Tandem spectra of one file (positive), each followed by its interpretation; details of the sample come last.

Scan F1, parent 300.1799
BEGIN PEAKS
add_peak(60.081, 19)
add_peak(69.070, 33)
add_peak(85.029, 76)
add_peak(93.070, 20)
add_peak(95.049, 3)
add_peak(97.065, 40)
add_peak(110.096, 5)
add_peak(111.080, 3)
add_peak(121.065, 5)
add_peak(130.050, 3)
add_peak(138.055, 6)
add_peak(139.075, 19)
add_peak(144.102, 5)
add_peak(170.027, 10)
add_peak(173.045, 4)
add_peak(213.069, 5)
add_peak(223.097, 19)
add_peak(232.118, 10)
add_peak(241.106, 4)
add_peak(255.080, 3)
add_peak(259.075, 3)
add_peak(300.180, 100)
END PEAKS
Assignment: Fragments are those of a acylcarnitine. Mass fits CAR 8:2;O, C15H25NO5, as [M+H]+. It comes off at 115 s.
Peak formulas, by exact mass: 60.081: C3H10N+ | 69.070: C5H9+ | 85.029: C4H5O2+ | 93.070: C7H9+ | 97.065: C6H9O+ | 110.096: C7H12N+ | 121.065: C8H9O+ | 130.050: C5H8NO3+ | 138.055: C7H8NO2+ | 139.075: C8H11O2+ | 144.102: C7H14NO2+ | 173.045: C7H9O5+ | 223.097: C12H15O4+ (C3H11NO lost) | 232.118: C10H18NO5+ (C5H8 lost) | 300.180: C15H26NO5+ precursor

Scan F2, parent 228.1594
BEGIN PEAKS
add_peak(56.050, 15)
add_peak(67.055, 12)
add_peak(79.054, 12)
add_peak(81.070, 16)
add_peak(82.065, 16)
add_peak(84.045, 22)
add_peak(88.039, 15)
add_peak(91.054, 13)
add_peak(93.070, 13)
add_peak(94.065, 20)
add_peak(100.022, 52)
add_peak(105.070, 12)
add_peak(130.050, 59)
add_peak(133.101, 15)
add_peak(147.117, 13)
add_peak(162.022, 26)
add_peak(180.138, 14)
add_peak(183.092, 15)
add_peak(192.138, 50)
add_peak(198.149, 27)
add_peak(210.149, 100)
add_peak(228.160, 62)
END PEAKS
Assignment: The ion is C12H22NO3+. Confidence 1.00. It comes off at 117 s.
Peak formulas, by exact mass: 56.050: C3H6N+ | 67.055: C5H7+ | 79.054: C6H7+ | 81.070: C6H9+ | 82.065: C5H8N+ | 84.045: C4H6NO+ | 88.039: C3H6NO2+ | 91.054: C7H7+ | 93.070: C7H9+ | 94.065: C6H8N+ | 105.070: C8H9+ | 130.050: C5H8NO3+ (C7H14 lost) | 133.101: C10H13+ (C2H9NO3 lost) | 147.117: C11H15+ (CH7NO3 lost) | 180.138: C11H18NO+ (CH4O2 lost) | 192.138: C12H18NO+ (2 H2O lost) | 198.149: C11H20NO2+ (CH2O lost) | 210.149: C12H20NO2+ (H2O lost) | 228.160: C12H22NO3+ precursor

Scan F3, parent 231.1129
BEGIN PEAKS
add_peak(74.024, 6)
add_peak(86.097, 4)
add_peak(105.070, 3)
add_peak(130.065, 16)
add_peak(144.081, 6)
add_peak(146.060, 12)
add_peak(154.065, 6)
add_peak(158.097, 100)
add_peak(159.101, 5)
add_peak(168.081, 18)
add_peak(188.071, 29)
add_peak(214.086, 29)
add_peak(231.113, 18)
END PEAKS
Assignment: Neutral formula C13H14N2O2 ([M+H]+); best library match Tetrahydroharman-3-carboxylic acid, SMILES C(=O)(O)C1Cc2c([nH]c3ccccc23)C(C)N1. Belongs to Alkaloids and derivatives / Harmala alkaloids. It comes off at 120 s.
Peak formulas, by exact mass: 74.024: C2H4NO2+ | 130.065: C9H8N+ indolylmethyl (quinolinium) | 144.081: C10H10N+ (C3H5NO2 lost) | 146.060: C9H8NO+ (C4H7NO lost) | 154.065: C11H8N+ (C2H7NO2 lost) | 158.097: C11H12N+ (C2H3NO2 lost) | 168.081: C12H10N+ (CH5NO2 lost) | 188.071: C11H10NO2+ (C2H5N lost) | 214.086: C13H12NO2+ (NH3 lost) | 231.113: C13H15N2O2+ precursor

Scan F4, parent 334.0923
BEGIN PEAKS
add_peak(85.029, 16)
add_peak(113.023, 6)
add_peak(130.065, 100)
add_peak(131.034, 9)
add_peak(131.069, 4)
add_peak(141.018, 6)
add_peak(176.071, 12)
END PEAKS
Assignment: The ion is C16H16NO7+. Confidence 0.99. It comes off at 120 s.
Ranked candidates for C16H17NO8 [M+H-H2O]+: Indolylacetylglucuronide, O=C(Cc1c[nH]c2ccccc12)OC1OC(C(=O)O)C(O)C(O)C1O (0.07) | O=C(O)Cc1cn(C2OC(C(=O)O)C(O)C(O)C2O)c2ccccc12 (in silico) (0.04) | not listed (0.89)
Peak formulas, by exact mass: 85.029: C4H5O2+ | 113.023: C5H5O3+ | 130.065: C9H8N+ | 131.034: C5H7O4+ | 141.018: C6H5O4+ | 176.071: C10H10NO2+

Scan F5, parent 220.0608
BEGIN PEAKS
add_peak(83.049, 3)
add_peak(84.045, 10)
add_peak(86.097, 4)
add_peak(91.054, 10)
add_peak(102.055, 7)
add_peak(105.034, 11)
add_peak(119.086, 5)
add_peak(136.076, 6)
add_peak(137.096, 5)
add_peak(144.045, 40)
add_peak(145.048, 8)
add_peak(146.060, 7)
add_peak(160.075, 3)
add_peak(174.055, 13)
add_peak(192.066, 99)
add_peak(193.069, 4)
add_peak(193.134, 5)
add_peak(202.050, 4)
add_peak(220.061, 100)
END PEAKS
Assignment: Ion C11H10NO4+, likely [M+H]+ of C11H9NO4; structure open. Confidence 0.88. It comes off at 120 s.
Ranked candidates for C11H9NO4 [M+H]+: 4-hydroxy-8-methoxyquinoline-2-carboxylic acid, COc1cccc2c(O)cc(C(=O)O)nc12 (0.15) | COc1cc(C(=O)O)nc2c(O)cccc12 (0.09) | not listed (0.76)
Peak formulas, by exact mass: 84.045: C4H6NO+ | 91.054: C7H7+ | 105.034: C7H5O+ | 136.076: C8H10NO+ (C3O3 lost) | 144.045: C9H6NO+ (C2H4O3 lost) | 146.060: C9H8NO+ (C2H2O3 lost) | 174.055: C10H8NO2+ (CH2O2 lost) | 192.066: C10H10NO3+ (CO lost) | 220.061: C11H10NO4+ precursor

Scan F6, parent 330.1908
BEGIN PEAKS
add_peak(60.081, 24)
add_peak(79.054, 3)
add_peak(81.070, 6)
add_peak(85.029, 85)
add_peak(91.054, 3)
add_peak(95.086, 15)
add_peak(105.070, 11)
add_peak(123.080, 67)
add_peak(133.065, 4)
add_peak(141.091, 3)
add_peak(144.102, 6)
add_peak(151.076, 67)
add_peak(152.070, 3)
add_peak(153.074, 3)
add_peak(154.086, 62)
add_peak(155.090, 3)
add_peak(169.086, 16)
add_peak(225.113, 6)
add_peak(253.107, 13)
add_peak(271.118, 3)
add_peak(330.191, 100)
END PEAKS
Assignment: Level 3: CAR 9:2;O2 | C16H27NO6 | [M+H]+. It comes off at 121 s.
Peak formulas, by exact mass: 60.081: C3H10N+ | 81.070: C6H9+ | 85.029: C4H5O2+ | 95.086: C7H11+ | 105.070: C8H9+ | 123.080: C8H11O+ | 133.065: C9H9O+ | 141.091: C8H13O2+ | 144.102: C7H14NO2+ | 151.076: C9H11O2+ | 154.086: C8H12NO2+ | 169.086: C9H13O3+ | 225.113: C12H17O4+ | 253.107: C13H17O5+ (C3H11NO lost) | 330.191: C16H28NO6+ precursor

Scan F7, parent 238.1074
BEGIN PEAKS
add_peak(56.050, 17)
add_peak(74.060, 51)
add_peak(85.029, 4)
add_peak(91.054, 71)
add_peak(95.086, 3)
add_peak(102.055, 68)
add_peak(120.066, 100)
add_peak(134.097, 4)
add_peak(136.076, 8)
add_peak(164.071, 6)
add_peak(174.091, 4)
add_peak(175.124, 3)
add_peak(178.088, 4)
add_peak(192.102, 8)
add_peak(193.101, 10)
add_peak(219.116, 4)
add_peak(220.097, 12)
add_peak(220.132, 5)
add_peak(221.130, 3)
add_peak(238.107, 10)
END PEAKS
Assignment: [M+H]+ of C12H15NO4; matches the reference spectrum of CC(O)C(NC(=O)Cc1ccccc1)C(=O)O. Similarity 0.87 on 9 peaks. It comes off at 123 s.
Peak formulas, by exact mass: 56.050: C3H6N+ | 74.060: C3H8NO+ | 91.054: C7H7+ benzyl/tropylium | 102.055: C4H8NO2+ | 120.066: C4H10NO3+ | 174.091: C11H12NO+ (CH2O2 + H2O lost) | 192.102: C11H14NO2+ (CH2O2 lost) | 220.097: C12H14NO3+ (H2O lost) | 238.107: C12H16NO4+ precursor

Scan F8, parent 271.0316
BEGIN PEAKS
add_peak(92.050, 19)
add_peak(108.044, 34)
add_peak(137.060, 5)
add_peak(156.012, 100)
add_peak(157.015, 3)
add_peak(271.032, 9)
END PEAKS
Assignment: Putatively sulfamethizole (C9H10N4O2S2, [M+H]+): Cc1nnc(NS(=O)(=O)c2ccc(N)cc2)s1. Belongs to Benzenoids / Benzene and substituted derivatives. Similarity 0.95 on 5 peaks. It comes off at 123 s.
Peak formulas, by exact mass: 92.050: C6H6N+ | 108.044: C6H6NO+ | 156.012: C6H6NO2S+ | 271.032: C9H11N4O2S2+ precursor

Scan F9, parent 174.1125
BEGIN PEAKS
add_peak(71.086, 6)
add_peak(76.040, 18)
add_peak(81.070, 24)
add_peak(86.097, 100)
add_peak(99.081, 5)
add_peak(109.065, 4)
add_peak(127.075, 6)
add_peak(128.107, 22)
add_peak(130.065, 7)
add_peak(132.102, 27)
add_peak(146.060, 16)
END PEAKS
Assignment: Ion C8H16NO3+, likely [M+H]+ of C8H15NO3; structure open. Class: Carboxylic acids and derivatives. Confidence 0.98. It comes off at 124 s.
Ranked candidates for C8H15NO3 [M+H]+: N-acetyl-d-norleucine, CCCCC(NC(C)=O)C(=O)O (0.07) | N-acetyl-l-leucine, CC(=O)NC(CC(C)C)C(=O)O (0.04) | not listed (0.89)
Peak formulas, by exact mass: 71.086: C5H11+ | 76.040: C2H6NO2+ (C6H10O lost) | 81.070: C6H9+ (C2H7NO3 lost) | 86.097: C5H12N+ (C3H4O3 lost) | 99.081: C6H11O+ (C2H5NO2 lost) | 109.065: C7H9O+ (CH7NO2 lost) | 127.075: C7H11O2+ (CH5NO lost) | 128.107: C7H14NO+ (CH2O2 lost) | 132.102: C6H14NO2+ (C2H2O lost)

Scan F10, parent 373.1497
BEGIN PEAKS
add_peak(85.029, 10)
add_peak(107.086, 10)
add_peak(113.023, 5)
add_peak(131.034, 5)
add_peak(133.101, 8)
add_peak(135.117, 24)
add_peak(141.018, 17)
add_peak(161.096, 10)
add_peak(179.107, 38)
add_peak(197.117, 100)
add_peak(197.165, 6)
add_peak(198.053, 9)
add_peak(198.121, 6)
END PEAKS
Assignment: Ion C17H25O9+, likely [M+H]+ of C17H24O9; structure open. Confidence 0.98. It comes off at 124 s.
Ranked candidates for C17H24O9 [M+H]+: CC1(C)CC(OC2OC(C(=O)O)C(O)C(O)C2O)CC2(C)OC(=O)C=C12 (in silico) (0.18) | not listed (0.82)
Peak formulas, by exact mass: 85.029: C4H5O2+ | 107.086: C8H11+ | 113.023: C5H5O3+ | 131.034: C5H7O4+ | 133.101: C10H13+ | 135.117: C10H15+ | 141.018: C6H5O4+ | 161.096: C11H13O+ | 179.107: C11H15O2+ | 197.117: C11H17O3+

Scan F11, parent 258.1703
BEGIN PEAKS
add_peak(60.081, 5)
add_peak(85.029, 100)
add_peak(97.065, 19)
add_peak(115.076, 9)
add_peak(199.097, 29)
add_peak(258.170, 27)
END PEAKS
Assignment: Lipid: CAR 6:1 (C13H23NO4, [M+H]+). It comes off at 125 s.
Peak formulas, by exact mass: 60.081: C3H10N+ | 85.029: C4H5O2+ | 97.065: C6H9O+ | 115.076: C6H11O2+ | 199.097: C10H15O4+ (C3H9N lost) | 258.170: C13H24NO4+ precursor

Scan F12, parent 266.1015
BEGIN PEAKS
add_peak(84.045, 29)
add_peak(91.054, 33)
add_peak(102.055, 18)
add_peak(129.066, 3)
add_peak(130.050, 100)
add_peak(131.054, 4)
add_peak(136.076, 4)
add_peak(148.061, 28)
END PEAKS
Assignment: Neutral formula C13H15NO5 ([M+H]+); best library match N-Phenylacetylglutamic acid, SMILES O=C(O)CCC(NC(=O)Cc1ccccc1)C(=O)O. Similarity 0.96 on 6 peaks. It comes off at 127 s.
Peak formulas, by exact mass: 84.045: C4H6NO+ | 91.054: C7H7+ benzyl/tropylium | 102.055: C4H8NO2+ | 130.050: C5H8NO3+ | 148.061: C5H10NO4+

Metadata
Source: Homo sapiens
Mass spectrometer: Q Exactive
Material: urine
Extract: methanol
Method: C18 positive ESI, Q Exactive
Clinical group: healthy
Dataset: Amerindians UrbanizationGradient
Tags: feces, urine, skin, urban
